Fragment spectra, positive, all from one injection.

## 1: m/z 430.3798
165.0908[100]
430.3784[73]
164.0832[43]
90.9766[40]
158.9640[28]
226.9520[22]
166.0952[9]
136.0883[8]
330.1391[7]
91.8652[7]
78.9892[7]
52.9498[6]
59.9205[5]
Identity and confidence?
Unassigned. Retention time: 10.1 min.

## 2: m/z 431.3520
167.0702[100] = C9H11O3+
431.3510[30] = precursor
151.0753[24] = C9H11O2+
71.0859[24] = C5H11+
57.0703[18] = C4H9+
207.1014[16] = C12H15O3+
165.0547[15] = C9H9O3+
189.0905[14] = C12H13O2+
193.0860[14] = C11H13O3+
85.1012[13] = C6H13+
165.0906[12] = C10H13O2+
69.0702[10] = C5H9+
181.0860[8] = C10H13O3+
179.0699[8] = C10H11O3+
217.1223[8] = C14H17O2+
109.1012[7] = C8H13+
81.0701[7] = C6H9+
137.0594[7] = C8H9O2+
97.1010[7] = C7H13+
221.1182[6]
203.1066[6] = C13H15O2+
95.0857[5] = C7H11+
179.1060[5] = C11H15O2+
83.0855[5] = C6H11+
83.0492[4] = C5H7O+
395.3233[4]
110.9433[4]
183.0260[4]
Best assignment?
Ion formula C28H47O3+; adduct and structure open. Likely class: Prenol lipids. (p = 0.99). Retention time: 9.8 min.

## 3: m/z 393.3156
393.3153[100] = precursor
268.1820[75] = C19H24O+•
69.0701[43] = C5H9+
83.0857[12] = C6H11+
57.0704[10] = C4H9+
253.1589[9] = C18H21O+
269.1896[7] = C19H25O+
109.1012[7] = C8H13+
183.1160[6] = C14H15+
81.0702[5] = C6H9+
335.2749[5]
343.9388[5]
95.0854[5] = C7H11+
157.8196[4]
214.8042[4]
340.8474[4]
90.9680[3]
189.0590[3]
200.8381[3]
57.0242[3]
What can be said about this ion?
Ion formula C28H41O+; adduct and structure open. Likely class: Steroids and steroid derivatives. (p = 0.91). Retention time: 9.7 min.
Ranked candidates for C28H40O [M+H]+: CC(C)C(C)C=CC(C)C1CC=C2C3=C(CCC21C)C1(C)CCC(=O)C=C1CC3 (in silico): 10% | not listed: 90%

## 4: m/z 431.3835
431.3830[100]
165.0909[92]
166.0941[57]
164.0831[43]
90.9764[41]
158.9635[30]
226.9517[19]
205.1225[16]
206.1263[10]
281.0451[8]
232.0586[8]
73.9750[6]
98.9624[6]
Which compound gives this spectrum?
Unknown. Retention time: 10.1 min.

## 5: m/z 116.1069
116.1069[100] = precursor
74.0966[97] = C4H12N+
74.0603[10] = C3H8NO+
83.9974[4]
74.8953[3]
58.0813[3]
Best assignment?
Ion formula C6H14NO+; adduct and structure open. Likely class: Carboxylic acids and derivatives. (p = 1.00). Retention time: 9.6 min.

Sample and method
Source given for the study: environmental samples
MS platform: Q Exactive
Study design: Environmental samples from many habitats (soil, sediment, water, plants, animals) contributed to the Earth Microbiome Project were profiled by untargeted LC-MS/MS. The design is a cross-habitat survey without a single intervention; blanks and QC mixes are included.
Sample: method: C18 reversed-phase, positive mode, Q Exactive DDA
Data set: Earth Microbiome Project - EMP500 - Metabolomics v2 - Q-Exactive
